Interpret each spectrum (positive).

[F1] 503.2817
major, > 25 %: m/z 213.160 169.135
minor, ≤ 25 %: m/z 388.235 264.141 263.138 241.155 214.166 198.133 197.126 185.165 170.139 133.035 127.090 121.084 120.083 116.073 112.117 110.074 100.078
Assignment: Composition C26H39N4O6+; not identified further. Estimated probability 0.96. Retention 4.1 min.
Annotated peaks: m/z 169.135 C9H17N2O+; m/z 197.126 C5H17N4O4+; m/z 213.160 C11H21N2O2+; m/z 241.155 C12H21N2O3+; m/z 263.138 C14H19N2O3+

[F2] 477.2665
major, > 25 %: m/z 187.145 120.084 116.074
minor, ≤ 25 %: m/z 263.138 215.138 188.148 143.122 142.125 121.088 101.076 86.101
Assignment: Ion C24H37N4O6+, likely [M+H]+ of C24H36N4O6; structure open. Class: Polypeptides. Estimated probability 0.99. Retention 3.7 min.
Possible structures for C24H36N4O6 [M+H]+ (probability): CCC(C)C(NC(=O)C(N)C(C)O)C(=O)NC(Cc1ccccc1)C(=O)N1CCCC1C(=O)O (in silico) 0.13; CC(C)CC(NC(=O)C(N)C(C)O)C(=O)NC(Cc1ccccc1)C(=O)N1CCCC1C(=O)O (in silico) 0.08; none of these 0.79
Annotated peaks: m/z 187.145 C9H19N2O2+; m/z 215.138 C10H19N2O3+; m/z 263.138 C14H19N2O3+

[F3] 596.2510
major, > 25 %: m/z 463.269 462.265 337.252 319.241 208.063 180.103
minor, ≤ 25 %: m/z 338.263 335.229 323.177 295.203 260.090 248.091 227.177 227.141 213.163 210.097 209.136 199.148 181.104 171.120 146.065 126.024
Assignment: Ion C26H46NO10S2+, likely [M+H]+ of C26H45NO10S2; structure open. Class: Steroids and steroid derivatives. Estimated probability 0.91. Retention 5.5 min.
Possible structures for C26H45NO10S2 [M+H]+ (probability): 3-Sulfocholyltaurine, CC(CCC(=O)NCCS(=O)(=O)O)C1CCC2C3C(O)CC4CC(OS(=O)(=O)O)CCC4(C)C3CC(O)C12C 0.23; CC(CCC(=O)NCCS(=O)(=O)O)C1CCC2C3C(OS(=O)(=O)O)CC4CC(O)CCC4(C)C3CC(O)C12C 0.06; none of these 0.71
Annotated peaks: m/z 171.120 C10H19S+; m/z 180.103 C10H14NO2+; m/z 181.104 C11H17S+; m/z 199.148 C15H19+; m/z 208.063 C7H14NO4S+; m/z 209.136 C13H21S+; m/z 213.163 C16H21+; m/z 248.091 C13H14NO4+; m/z 319.241 C24H31+; m/z 337.252 C24H33O+

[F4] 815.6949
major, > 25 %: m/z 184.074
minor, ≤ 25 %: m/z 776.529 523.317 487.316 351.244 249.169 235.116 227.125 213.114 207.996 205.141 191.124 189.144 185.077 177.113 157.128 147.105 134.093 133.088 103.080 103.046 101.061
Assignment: sphingomyelin; SM 42:1;O2; C47H95N2O6P; [M+H]+. Sum composition; the individual chains are not resolved. Retention 8.6 min.
Annotated peaks: m/z 184.074 C5H15NO4P+

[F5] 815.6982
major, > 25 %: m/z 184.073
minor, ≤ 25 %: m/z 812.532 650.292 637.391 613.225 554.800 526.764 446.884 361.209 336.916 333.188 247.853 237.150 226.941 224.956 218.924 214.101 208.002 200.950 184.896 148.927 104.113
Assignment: [M+H]+ of SM 42:1;O2, C47H95N2O6P (rule-based lipid annotation). Retention 13.2 min.
Annotated peaks: m/z 184.073 C5H15NO4P+; m/z 237.150 C14H21O3+

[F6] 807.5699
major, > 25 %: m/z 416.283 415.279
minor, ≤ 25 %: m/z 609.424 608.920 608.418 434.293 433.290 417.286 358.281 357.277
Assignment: Composition C48H80NaO8+; not identified further. Class: Steroids and steroid derivatives. Estimated probability 1.00. Retention 6.2 min.
Annotated peaks: m/z 415.279 C24H40NaO4+

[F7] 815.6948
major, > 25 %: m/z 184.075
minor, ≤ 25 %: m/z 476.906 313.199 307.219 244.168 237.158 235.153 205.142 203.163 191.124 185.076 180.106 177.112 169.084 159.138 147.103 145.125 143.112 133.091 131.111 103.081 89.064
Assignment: [M+H]+ of SM 42:1;O2, C47H95N2O6P (rule-based lipid annotation). Sum composition; the individual chains are not resolved. Retention 8.6 min.
Annotated peaks: m/z 147.103 C7H15O3+; m/z 159.138 C9H19O2+; m/z 203.163 C11H23O3+

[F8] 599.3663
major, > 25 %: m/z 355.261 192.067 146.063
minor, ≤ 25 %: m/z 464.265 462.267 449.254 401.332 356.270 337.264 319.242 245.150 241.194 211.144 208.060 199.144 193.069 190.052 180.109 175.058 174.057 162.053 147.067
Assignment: Ion C34H51N2O7+, likely [M+NH4]+ of C34H47NO7; structure open. Class: Steroids and steroid derivatives. Estimated probability 0.93. Retention 6.3 min.
Possible structures for C34H47NO7 [M+NH4]+ (probability): CC(CCC(=O)O)C1CCC2C3C(O)CC4CC(OC(=O)CC5C(=O)Nc6ccccc65)CCC4(C)C3CC(O)C12C (in silico) 0.15; none of these 0.85
Annotated peaks: m/z 174.057 C10H8NO2+; m/z 192.067 C10H10NO3+; m/z 208.060 C10H10NO4+; m/z 337.264 C23H33N2+

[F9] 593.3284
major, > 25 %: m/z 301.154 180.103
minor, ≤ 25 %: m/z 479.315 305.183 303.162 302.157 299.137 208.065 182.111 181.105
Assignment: Composition C33H45N4O6+; not identified further. Class: Tetrapyrroles and derivatives. Estimated probability 1.00. Retention 7.1 min.
Annotated peaks: m/z 180.103 C10H14NO2+; m/z 301.154 C17H21N2O3+

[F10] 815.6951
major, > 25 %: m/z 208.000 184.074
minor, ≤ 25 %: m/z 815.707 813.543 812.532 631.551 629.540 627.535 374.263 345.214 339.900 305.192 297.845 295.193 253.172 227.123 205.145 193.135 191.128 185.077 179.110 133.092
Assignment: Lipid: SM 42:1;O2 (C47H95N2O6P, [M+H]+). Sum composition; the individual chains are not resolved. Retention 13.2 min.
Annotated peaks: m/z 184.074 C5H15NO4P+; m/z 208.000 C5H7NO6P+; m/z 305.192 C22H25O+; m/z 345.214 C13H34N2O6P+; m/z 629.540 C36H74N2O4P+; m/z 631.551 C36H76N2O4P+; m/z 815.707 C47H96N2O6P+ precursor

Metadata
Organism: Mus musculus
Instrument: maXis 4G
Study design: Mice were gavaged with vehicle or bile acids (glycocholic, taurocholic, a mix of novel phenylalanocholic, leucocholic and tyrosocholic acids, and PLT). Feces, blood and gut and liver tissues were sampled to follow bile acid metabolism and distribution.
Material: feces
Treatment: taurocholic acid gavage
Time: time point 2
Extract: methanol-water (7:3)
Study: Bile acids gavage experiment
Repository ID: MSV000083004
